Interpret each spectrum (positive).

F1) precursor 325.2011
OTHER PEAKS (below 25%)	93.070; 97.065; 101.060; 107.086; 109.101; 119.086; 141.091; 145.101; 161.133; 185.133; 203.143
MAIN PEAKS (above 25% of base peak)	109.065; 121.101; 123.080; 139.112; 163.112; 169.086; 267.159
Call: Composition C18H29O5+; not identified further. (p = 0.99). It comes off at 513 s.
Peak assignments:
- 93.070 C7H9+
- 97.065 C6H9O+
- 101.060 C5H9O2+
- 107.086 C8H11+
- 109.065 C7H9O+
- 109.101 C8H13+
- 119.086 C9H11+
- 139.112 C9H15O+
- 141.091 C8H13O2+
- 145.101 C11H13+
- 161.133 C12H17+
- 163.112 C11H15O+
- 169.086 C9H13O3+
- 203.143 C14H19O+
- 267.159 C15H23O4+ loss of C3H6O

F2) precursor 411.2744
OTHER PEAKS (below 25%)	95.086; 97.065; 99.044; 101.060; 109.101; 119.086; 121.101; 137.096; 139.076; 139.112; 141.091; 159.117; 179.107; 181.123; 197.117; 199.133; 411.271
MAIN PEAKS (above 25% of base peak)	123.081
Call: Ion formula probably C23H39O6+. (p = 0.61). It comes off at 515 s.
Peak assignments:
- 95.086 C7H11+
- 97.065 C6H9O+
- 99.044 C5H7O2+
- 101.060 C5H9O2+
- 109.101 C8H13+
- 119.086 C9H11+
- 139.076 C8H11O2+
- 141.091 C8H13O2+
- 179.107 C11H15O2+
- 181.123 C11H17O2+
- 197.117 C11H17O3+
- 199.133 C11H19O3+
- 411.271 C23H39O6+ precursor

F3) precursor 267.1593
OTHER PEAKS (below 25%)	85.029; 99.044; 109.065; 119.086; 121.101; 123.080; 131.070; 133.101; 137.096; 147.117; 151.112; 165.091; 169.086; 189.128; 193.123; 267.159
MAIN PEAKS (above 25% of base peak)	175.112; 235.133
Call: Composition C15H23O4+; not identified further. (p = 1.00) May be an in-source fragment of F1. It comes off at 515 s.
Peak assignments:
- 85.029 C4H5O2+
- 99.044 C5H7O2+
- 109.065 C7H9O+
- 119.086 C9H11+
- 131.070 C6H11O3+
- 147.117 C11H15+
- 151.112 C10H15O+
- 165.091 C10H13O2+
- 169.086 C9H13O3+ loss of C6H10O
- 175.112 C12H15O+ loss of C3H8O3
- 189.128 C13H17O+ loss of C2H6O3
- 193.123 C12H17O2+ loss of C3H6O2
- 235.133 C14H19O3+ loss of CH4O
- 267.159 C15H23O4+ precursor

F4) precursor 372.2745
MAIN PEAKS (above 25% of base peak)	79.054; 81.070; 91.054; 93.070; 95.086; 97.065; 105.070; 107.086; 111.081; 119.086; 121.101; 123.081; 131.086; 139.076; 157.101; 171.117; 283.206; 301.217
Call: Composition C20H38NO5+; not identified further. Class: Fatty Acyls. (p = 1.00). It comes off at 516 s.
Peak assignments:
- 79.054 C6H7+
- 81.070 C6H9+
- 91.054 C7H7+
- 93.070 C7H9+
- 95.086 C7H11+
- 97.065 C6H9O+
- 105.070 C8H9+
- 107.086 C8H11+
- 111.081 C7H11O+
- 119.086 C9H11+
- 131.086 C10H11+
- 139.076 C8H11O2+
- 157.101 C12H13+
- 171.117 C13H15+
- 283.206 C20H27O+ loss of H11NO4
- 301.217 C20H29O2+ loss of H9NO3

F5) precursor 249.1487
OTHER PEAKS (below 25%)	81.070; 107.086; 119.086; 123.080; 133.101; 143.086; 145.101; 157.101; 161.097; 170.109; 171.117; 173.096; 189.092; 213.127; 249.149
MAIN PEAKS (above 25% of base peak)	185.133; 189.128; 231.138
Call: Composition C15H21O3+; not identified further. (p = 1.00). It comes off at 516 s.
Peak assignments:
- 81.070 C6H9+
- 107.086 C8H11+
- 143.086 C11H11+
- 145.101 C11H13+
- 157.101 C12H13+ loss of C3H8O3
- 171.117 C13H15+ loss of C2H6O3
- 173.096 C12H13O+ loss of C3H8O2
- 185.133 C14H17+ loss of CH2O2 + H2O
- 189.092 C12H13O2+ loss of C3H8O
- 189.128 C13H17O+ loss of C2H4O2
- 231.138 C15H19O2+ loss of H2O
- 249.149 C15H21O3+ precursor

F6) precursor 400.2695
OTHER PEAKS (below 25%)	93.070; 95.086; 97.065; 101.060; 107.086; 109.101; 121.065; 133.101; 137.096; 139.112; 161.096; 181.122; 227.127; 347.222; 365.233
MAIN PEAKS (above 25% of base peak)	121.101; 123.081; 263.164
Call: C21H38NO6+; most likely C21H34O6 as [M+NH4]+. No structure assigned. (p = 0.95). It comes off at 516 s.
Peak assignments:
- 93.070 C7H9+
- 95.086 C7H11+
- 97.065 C6H9O+
- 101.060 C5H9O2+
- 107.086 C8H11+
- 109.101 C8H13+
- 121.065 C8H9O+
- 139.112 C9H15O+
- 161.096 C11H13O+
- 181.122 C11H17O2+
- 227.127 C12H19O4+
- 347.222 C21H31O4+ loss of 2 H2O + NH3
- 365.233 C21H33O5+ loss of H2O + NH3

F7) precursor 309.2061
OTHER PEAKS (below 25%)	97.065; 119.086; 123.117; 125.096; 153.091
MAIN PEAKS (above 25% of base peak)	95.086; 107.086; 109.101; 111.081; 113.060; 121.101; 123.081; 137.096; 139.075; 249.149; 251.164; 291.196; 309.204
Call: Composition C18H29O4+; not identified further. (p = 0.98). It comes off at 517 s.
Peak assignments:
- 95.086 C7H11+
- 97.065 C6H9O+
- 107.086 C8H11+
- 109.101 C8H13+
- 111.081 C7H11O+
- 113.060 C6H9O2+
- 119.086 C9H11+
- 123.117 C9H15+
- 125.096 C8H13O+
- 139.075 C8H11O2+
- 153.091 C9H13O2+
- 249.149 C15H21O3+ loss of C3H8O
- 251.164 C15H23O3+ loss of C3H6O
- 291.196 C18H27O3+ loss of H2O
- 309.204 C18H29O4+ precursor

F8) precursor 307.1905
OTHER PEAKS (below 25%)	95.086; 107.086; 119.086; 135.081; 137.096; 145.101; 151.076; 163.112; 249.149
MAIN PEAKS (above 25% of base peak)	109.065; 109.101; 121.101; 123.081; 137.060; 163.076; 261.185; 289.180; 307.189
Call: No annotation. It comes off at 517 s.

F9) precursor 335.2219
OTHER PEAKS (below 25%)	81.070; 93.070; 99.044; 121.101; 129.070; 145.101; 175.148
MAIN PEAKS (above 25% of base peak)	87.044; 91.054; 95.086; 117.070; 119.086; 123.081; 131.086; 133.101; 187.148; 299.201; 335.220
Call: Composition C20H31O4+; not identified further. (p = 1.00). It comes off at 519 s.
Peak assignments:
- 81.070 C6H9+
- 87.044 C4H7O2+
- 91.054 C7H7+
- 93.070 C7H9+
- 95.086 C7H11+
- 99.044 C5H7O2+
- 117.070 C9H9+
- 119.086 C9H11+
- 129.070 C10H9+
- 131.086 C10H11+
- 145.101 C11H13+
- 175.148 C13H19+
- 187.148 C14H19+
- 299.201 C20H27O2+ loss of 2 H2O
- 335.220 C20H31O4+ precursor

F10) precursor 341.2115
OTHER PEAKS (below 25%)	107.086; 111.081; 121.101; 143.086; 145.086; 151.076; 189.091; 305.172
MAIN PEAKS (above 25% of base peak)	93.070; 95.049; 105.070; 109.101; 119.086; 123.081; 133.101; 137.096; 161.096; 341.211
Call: Composition C22H29O3+; not identified further. (p = 1.00). It comes off at 520 s.
Peak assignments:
- 93.070 C7H9+
- 95.049 C6H7O+
- 105.070 C8H9+
- 107.086 C8H11+
- 109.101 C8H13+
- 111.081 C7H11O+
- 119.086 C9H11+
- 143.086 C11H11+
- 145.086 C7H13O3+
- 151.076 C9H11O2+
- 161.096 C11H13O+
- 189.091 C12H13O2+
- 341.211 C22H29O3+ precursor

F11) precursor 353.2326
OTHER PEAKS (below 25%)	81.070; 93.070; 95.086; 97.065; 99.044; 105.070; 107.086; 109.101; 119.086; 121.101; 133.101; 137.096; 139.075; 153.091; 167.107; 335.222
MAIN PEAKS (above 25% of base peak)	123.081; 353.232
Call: C20H33O5+; most likely C20H32O5 as [M+H]+. No structure assigned. (p = 0.73). It comes off at 520 s.
Peak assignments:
- 81.070 C6H9+
- 93.070 C7H9+
- 95.086 C7H11+
- 97.065 C6H9O+
- 99.044 C5H7O2+
- 105.070 C8H9+
- 107.086 C8H11+
- 109.101 C8H13+
- 119.086 C9H11+
- 139.075 C8H11O2+
- 153.091 C9H13O2+
- 167.107 C10H15O2+
- 335.222 C20H31O4+ loss of H2O
- 353.232 C20H33O5+ precursor

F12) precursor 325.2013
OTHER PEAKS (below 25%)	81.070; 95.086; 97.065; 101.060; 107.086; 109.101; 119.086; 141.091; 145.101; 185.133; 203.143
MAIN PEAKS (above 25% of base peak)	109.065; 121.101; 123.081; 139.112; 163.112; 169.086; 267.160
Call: Composition C18H29O5+; not identified further. (p = 0.99). It comes off at 520 s.
Peak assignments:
- 81.070 C6H9+
- 95.086 C7H11+
- 97.065 C6H9O+
- 101.060 C5H9O2+
- 107.086 C8H11+
- 109.065 C7H9O+
- 109.101 C8H13+
- 119.086 C9H11+
- 139.112 C9H15O+
- 141.091 C8H13O2+
- 145.101 C11H13+
- 163.112 C11H15O+
- 169.086 C9H13O3+
- 203.143 C14H19O+
- 267.160 C15H23O4+ loss of C3H6O

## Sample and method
Organism: Pseudo-nitzschia cuspidata
MS platform: Q Exactive
Method: Q Exactive
Treatment: jasmonic acid
Data set: 220420 PcuspJA EnvMetabOrbi
Tags: Ocean
